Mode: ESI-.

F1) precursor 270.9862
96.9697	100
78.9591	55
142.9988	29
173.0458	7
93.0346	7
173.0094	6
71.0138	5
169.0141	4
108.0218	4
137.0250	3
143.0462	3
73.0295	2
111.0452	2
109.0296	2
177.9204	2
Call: C6H8O10P-; most likely C6H9O10P as [M-H]-. No structure assigned. Estimated probability 0.96. Energy setting: 27.5.
Peak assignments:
  71.0138: C3H3O2-
  78.9591: O3P-
  96.9697: H2O4P-
  142.9988: C5H3O5-
  173.0094: C6H5O6- loss of H3PO4
Possible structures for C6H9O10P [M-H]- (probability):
  O=C1OC(C(O)(CO)OP(=O)(O)O)C(O)=C1O 10%
  O=C1OC(C(O)CO)C(O)=C1OOP(=O)(O)O 5%
  O=C1OC(CO)(C(O)OP(=O)(O)O)C(O)=C1O (in silico) 5%
  O=C1OC(OP(=O)(O)O)(C(O)CO)C(O)=C1O (in silico) 3%
  not listed 77%

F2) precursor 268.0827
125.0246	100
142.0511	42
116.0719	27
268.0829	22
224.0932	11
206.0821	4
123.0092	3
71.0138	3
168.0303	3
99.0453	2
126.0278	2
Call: The ion is C12H14NO6-. Estimated probability 1.00. Energy setting: 27.5.
Peak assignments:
  116.0719: C5H10NO2-
  125.0246: C6H5O3-
  142.0511: C6H8NO3-
  206.0821: C11H12NO3- loss of CH2O3
  224.0932: C11H14NO4- loss of CO2
  268.0829: C12H14NO6- precursor

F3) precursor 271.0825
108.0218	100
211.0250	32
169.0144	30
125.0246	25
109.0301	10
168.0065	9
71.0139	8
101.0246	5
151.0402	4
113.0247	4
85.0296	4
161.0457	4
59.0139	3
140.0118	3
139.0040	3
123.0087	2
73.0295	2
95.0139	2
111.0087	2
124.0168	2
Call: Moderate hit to Arbutin, OCC1OC(Oc2ccc(O)cc2)C(O)C(O)C1O; C12H16O7 as [M-H]-. The formula is firmer than the structure. Energy setting: 27.5.
Peak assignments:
  59.0139: C2H3O2-
  71.0139: C3H3O2-
  73.0295: C3H5O2-
  85.0296: C4H5O2-
  95.0139: C5H3O2-
  101.0246: C4H5O3-
  108.0218: C6H4O2-•
  109.0301: C6H5O2-
  113.0247: C5H5O3-
  151.0402: C8H7O3-
  161.0457: C6H9O5-

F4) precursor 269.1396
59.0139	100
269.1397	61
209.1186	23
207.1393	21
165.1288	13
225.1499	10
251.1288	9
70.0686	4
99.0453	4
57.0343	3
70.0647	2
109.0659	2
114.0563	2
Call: The ion is C14H21O5-. Estimated probability 1.00. Energy setting: 27.5.
Peak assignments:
  59.0139: C2H3O2-
  165.1288: C11H17O-
  207.1393: C13H19O2- loss of CH2O3
  209.1186: C12H17O3- loss of C2H4O2
  225.1499: C13H21O3- loss of CO2
  251.1288: C14H19O4- loss of H2O
  269.1397: C14H21O5- precursor

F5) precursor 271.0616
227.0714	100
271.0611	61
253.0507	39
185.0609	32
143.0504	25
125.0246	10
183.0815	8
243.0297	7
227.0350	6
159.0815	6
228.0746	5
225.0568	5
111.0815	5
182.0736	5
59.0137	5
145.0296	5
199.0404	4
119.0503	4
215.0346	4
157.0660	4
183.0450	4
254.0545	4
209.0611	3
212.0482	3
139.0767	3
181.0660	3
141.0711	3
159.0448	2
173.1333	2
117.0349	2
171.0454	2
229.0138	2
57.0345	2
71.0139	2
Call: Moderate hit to Thunberginol c, c1c(O)cc2c(c1O)C(=O)OC(c1ccc(O)cc1)C2; C15H12O5 as [M-H]-. The formula is firmer than the structure. Energy setting: 27.5.
Peak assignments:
  143.0504: C10H7O-
  157.0660: C11H9O-
  181.0660: C13H9O- loss of C2H2O4
  183.0815: C13H11O- loss of C2O4
  185.0609: C12H9O2- loss of C3H2O3
  209.0611: C14H9O2- loss of CH2O3
  225.0568: C14H9O3- loss of CH2O2
  227.0714: C14H11O3- loss of CO2
  253.0507: C15H9O4- loss of H2O
  271.0611: C15H11O5- precursor

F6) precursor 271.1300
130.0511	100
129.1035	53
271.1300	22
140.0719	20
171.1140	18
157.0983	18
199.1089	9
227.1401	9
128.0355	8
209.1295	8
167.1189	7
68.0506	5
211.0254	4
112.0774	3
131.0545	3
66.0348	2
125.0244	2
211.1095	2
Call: The ion is C12H19N2O5-. Estimated probability 1.00. Energy setting: 27.5.
Peak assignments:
  68.0506: C4H6N-
  128.0355: C5H6NO3-
  129.1035: C6H13N2O-
  130.0511: C5H8NO3-
  140.0719: C7H10NO2-
  157.0983: C7H13N2O2-
  167.1189: C9H15N2O-
  171.1140: C8H15N2O2-
  199.1089: C9H15N2O3- loss of C3H4O2
  209.1295: C11H17N2O2- loss of CH2O3
  227.1401: C11H19N2O3- loss of CO2
  271.1300: C12H19N2O5- precursor

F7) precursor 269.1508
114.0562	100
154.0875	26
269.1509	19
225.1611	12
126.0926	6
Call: The ion is C13H21N2O4-. Estimated probability 1.00. Energy setting: 27.5.
Peak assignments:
  114.0562: C5H8NO2-
  126.0926: C7H12NO-
  154.0875: C8H12NO2-
  225.1611: C12H21N2O2- loss of CO2
  269.1509: C13H21N2O4- precursor

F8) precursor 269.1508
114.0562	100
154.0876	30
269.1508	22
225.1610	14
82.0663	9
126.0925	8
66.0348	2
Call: The ion is C13H21N2O4-. Estimated probability 1.00. Energy setting: 27.5.
Peak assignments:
  82.0663: C5H8N-
  114.0562: C5H8NO2-
  126.0925: C7H12NO-
  154.0876: C8H12NO2-
  225.1610: C12H21N2O2- loss of CO2
  269.1508: C13H21N2O4- precursor

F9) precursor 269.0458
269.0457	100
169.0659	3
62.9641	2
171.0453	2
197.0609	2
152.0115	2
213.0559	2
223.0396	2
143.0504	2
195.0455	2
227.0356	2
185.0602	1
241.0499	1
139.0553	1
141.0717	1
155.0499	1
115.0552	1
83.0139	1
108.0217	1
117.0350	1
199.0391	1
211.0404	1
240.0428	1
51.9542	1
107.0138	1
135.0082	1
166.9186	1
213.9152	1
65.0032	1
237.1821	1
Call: The ion is C15H9O5-. Estimated probability 1.00. Energy setting: 27.5.
Peak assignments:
  65.0032: C4HO-
  83.0139: C4H3O2-
  108.0217: C6H4O2-•
  117.0350: C8H5O-
  139.0553: C11H7-
  152.0115: C7H4O4-•
  155.0499: C11H7O-
  169.0659: C12H9O- loss of C3O4
  171.0453: C11H7O2- loss of C4H2O3
  185.0602: C12H9O2- loss of C3O3
  195.0455: C13H7O2- loss of C2H2O3
  197.0609: C13H9O2- loss of C2O3
  211.0404: C13H7O3- loss of C2H2O2
  213.0559: C13H9O3- loss of C2O2
  227.0356: C13H7O4- loss of C2H2O
  240.0428: C14H8O4-•
  269.0457: C15H9O5- precursor

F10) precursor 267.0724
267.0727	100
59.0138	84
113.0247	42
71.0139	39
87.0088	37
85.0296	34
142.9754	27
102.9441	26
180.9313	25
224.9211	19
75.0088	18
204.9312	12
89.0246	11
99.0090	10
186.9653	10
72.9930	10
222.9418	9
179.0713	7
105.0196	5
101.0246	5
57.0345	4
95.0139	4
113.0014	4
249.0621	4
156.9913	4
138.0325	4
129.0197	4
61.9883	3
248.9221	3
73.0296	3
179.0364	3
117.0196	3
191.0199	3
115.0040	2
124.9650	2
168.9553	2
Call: C9H15O9-; most likely C9H16O9 as [M-H]-. No structure assigned. Estimated probability 0.93. Energy setting: 27.5.
Peak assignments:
  57.0345: C3H5O-
  59.0138: C2H3O2-
  71.0139: C3H3O2-
  72.9930: C2HO3-
  75.0088: C2H3O3-
  85.0296: C4H5O2-
  87.0088: C3H3O3-
  89.0246: C3H5O3-
  95.0139: C5H3O2-
  99.0090: C4H3O3-
  101.0246: C4H5O3-
  105.0196: C3H5O4-
  113.0247: C5H5O3-
  129.0197: C5H5O4-
  249.0621: C9H13O8- loss of H2O
  267.0727: C9H15O9- precursor
Possible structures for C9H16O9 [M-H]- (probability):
  O=C(O)C1OC(OCC(O)CO)C(O)C(O)C1O (in silico) 6%
  O=C(O)C1OC(C(O)C(O)CO)C(O)C(O)C1O 5%
  O=C(O)C1OC(OC(CO)CO)C(O)C(O)C1O (in silico) 4%
  not listed 85%

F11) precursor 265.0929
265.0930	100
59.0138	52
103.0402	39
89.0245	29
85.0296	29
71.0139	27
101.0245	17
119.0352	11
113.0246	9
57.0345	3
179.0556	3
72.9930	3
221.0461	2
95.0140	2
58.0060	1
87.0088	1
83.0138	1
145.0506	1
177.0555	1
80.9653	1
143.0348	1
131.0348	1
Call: C10H17O8-; most likely C10H18O8 as [M-H]-. No structure assigned. Likely class: Organooxygen compounds. Estimated probability 0.99. Energy setting: 27.5.
Peak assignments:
  57.0345: C3H5O-
  59.0138: C2H3O2-
  71.0139: C3H3O2-
  72.9930: C2HO3-
  85.0296: C4H5O2-
  89.0245: C3H5O3-
  101.0245: C4H5O3-
  103.0402: C4H7O3-
  113.0246: C5H5O3-
  119.0352: C4H7O4-
  179.0556: C6H11O6- loss of C4H6O2
  265.0930: C10H17O8- precursor
Possible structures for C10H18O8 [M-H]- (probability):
  CC(C)(OC1OC(CO)C(O)C(O)C1O)C(=O)O 23%
  not listed 77%

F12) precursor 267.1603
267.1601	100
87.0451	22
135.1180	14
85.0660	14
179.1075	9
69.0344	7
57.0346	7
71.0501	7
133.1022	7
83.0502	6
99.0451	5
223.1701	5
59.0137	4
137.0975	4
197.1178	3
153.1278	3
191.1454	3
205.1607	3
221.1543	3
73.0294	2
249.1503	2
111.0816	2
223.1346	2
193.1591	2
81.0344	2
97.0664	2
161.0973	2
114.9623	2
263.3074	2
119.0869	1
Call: The ion is C15H23O4-. Estimated probability 1.00. Energy setting: 27.5.
Peak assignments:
  57.0346: C3H5O-
  59.0137: C2H3O2-
  69.0344: C4H5O-
  71.0501: C4H7O-
  73.0294: C3H5O2-
  81.0344: C5H5O-
  83.0502: C5H7O-
  85.0660: C5H9O-
  87.0451: C4H7O2-
  97.0664: C6H9O-
  99.0451: C5H7O2-
  111.0816: C7H11O-
  119.0869: C9H11-
  133.1022: C10H13-
  135.1180: C10H15-
  137.0975: C9H13O-
  153.1278: C10H17O-
  161.0973: C11H13O-
  179.1075: C11H15O2- loss of C4H8O2
  193.1591: C13H21O- loss of C2H2O3
  197.1178: C11H17O3- loss of C4H6O
  205.1607: C14H21O- loss of CH2O3
  221.1543: C14H21O2- loss of CH2O2
  223.1346: C13H19O3- loss of C2H4O
  223.1701: C14H23O2- loss of CO2
  249.1503: C15H21O3- loss of H2O
  267.1601: C15H23O4- precursor

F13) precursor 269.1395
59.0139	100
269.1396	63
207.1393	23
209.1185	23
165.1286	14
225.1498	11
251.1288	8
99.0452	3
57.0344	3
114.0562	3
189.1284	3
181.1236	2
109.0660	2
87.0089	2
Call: The ion is C14H21O5-. Estimated probability 1.00. Energy setting: 27.5.
Peak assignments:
  59.0139: C2H3O2-
  165.1286: C11H17O-
  207.1393: C13H19O2- loss of CH2O3
  209.1185: C12H17O3- loss of C2H4O2
  225.1498: C13H21O3- loss of CO2
  251.1288: C14H19O4- loss of H2O
  269.1396: C14H21O5- precursor

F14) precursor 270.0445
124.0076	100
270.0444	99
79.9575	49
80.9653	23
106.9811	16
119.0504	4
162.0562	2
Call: C11H12NO5S-; most likely C11H13NO5S as [M-H]-. No structure assigned. Estimated probability 0.98. Energy setting: 27.5.
Peak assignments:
  80.9653: HO3S-
  106.9811: C2H3O3S-
  119.0504: C8H7O-
  124.0076: C2H6NO3S-
  270.0444: C11H12NO5S- precursor

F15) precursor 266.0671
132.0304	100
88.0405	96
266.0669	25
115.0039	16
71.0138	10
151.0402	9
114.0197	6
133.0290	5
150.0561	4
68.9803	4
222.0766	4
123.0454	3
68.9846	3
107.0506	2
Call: C12H12NO6-; most likely C12H13NO6 as [M-H]-. No structure assigned. Estimated probability 1.00. Energy setting: 27.5.
Peak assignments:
  71.0138: C3H3O2-
  88.0405: C3H6NO2-
  114.0197: C4H4NO3-
  115.0039: C4H3O4-
  132.0304: C4H6NO4-
  133.0290: C8H5O2-
  150.0561: C8H8NO2-
  151.0402: C8H7O3-
  266.0669: C12H12NO6- precursor
Possible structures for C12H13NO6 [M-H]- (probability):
  2-[[2-(4-hydroxyphenyl)acetyl]amino]butanedioic acid, O=C(O)CC(NC(=O)Cc1ccc(O)cc1)C(=O)O (in silico) 22%
  not listed 78%

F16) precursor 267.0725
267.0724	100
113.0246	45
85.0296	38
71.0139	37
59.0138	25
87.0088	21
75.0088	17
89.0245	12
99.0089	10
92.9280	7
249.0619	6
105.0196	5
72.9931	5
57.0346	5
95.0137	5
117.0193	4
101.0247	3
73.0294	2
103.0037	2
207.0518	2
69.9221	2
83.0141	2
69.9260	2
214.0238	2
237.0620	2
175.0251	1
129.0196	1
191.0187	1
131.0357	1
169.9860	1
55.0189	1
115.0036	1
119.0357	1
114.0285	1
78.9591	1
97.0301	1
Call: C9H15O9-; most likely C9H16O9 as [M-H]-. No structure assigned. Estimated probability 0.99. Energy setting: 27.5.
Peak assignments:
  57.0346: C3H5O-
  59.0138: C2H3O2-
  71.0139: C3H3O2-
  72.9931: C2HO3-
  73.0294: C3H5O2-
  75.0088: C2H3O3-
  83.0141: C4H3O2-
  85.0296: C4H5O2-
  87.0088: C3H3O3-
  89.0245: C3H5O3-
  95.0137: C5H3O2-
  99.0089: C4H3O3-
  101.0247: C4H5O3-
  103.0037: C3H3O4-
  105.0196: C3H5O4-
  113.0246: C5H5O3-
  117.0193: C4H5O4-
  207.0518: C7H11O7- loss of C2H4O2
  249.0619: C9H13O8- loss of H2O
  267.0724: C9H15O9- precursor
Possible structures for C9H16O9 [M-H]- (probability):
  O=C(O)C1OC(OCC(O)CO)C(O)C(O)C1O (in silico) 6%
  O=C(O)C1OC(C(O)C(O)CO)C(O)C(O)C1O 5%
  O=C(O)C1OC(OC(CO)CO)C(O)C(O)C1O (in silico) 4%
  not listed 85%

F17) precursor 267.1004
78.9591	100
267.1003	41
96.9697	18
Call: C10H20O6P-; most likely C10H21O6P as [M-H]-. No structure assigned. Estimated probability 0.92. Energy setting: 27.5.
Peak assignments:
  78.9591: O3P-
  96.9697: H2O4P-
  267.1003: C10H20O6P- precursor
Possible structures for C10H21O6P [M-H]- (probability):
  COC1(COP(=O)(O)O)OC(C)C(C)(C)C1C 28%
  CC1OC(OP(=O)(O)O)C(C)(C)C(O)C1(C)C 8%
  not listed 64%

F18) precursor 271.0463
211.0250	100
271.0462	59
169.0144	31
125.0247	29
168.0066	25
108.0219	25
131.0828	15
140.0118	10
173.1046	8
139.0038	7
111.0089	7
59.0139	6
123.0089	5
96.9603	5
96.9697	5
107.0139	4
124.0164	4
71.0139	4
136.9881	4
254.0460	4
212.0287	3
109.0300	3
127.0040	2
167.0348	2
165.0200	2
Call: The ion is C11H11O8-. Estimated probability 1.00. Energy setting: 27.5.
Peak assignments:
  59.0139: C2H3O2-
  108.0219: C6H4O2-•
  111.0089: C5H3O3-
  125.0247: C6H5O3-
  168.0066: C7H4O5-•
  169.0144: C7H5O5-
  211.0250: C9H7O6- loss of C2H4O2
  271.0462: C11H11O8- precursor

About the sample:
Organism listed for the study: Persicaria chinensis
Acquired on: Q Exactive
Title: Reference metabolome of Persicaria chinensis, several tissues, redundant spectra removed
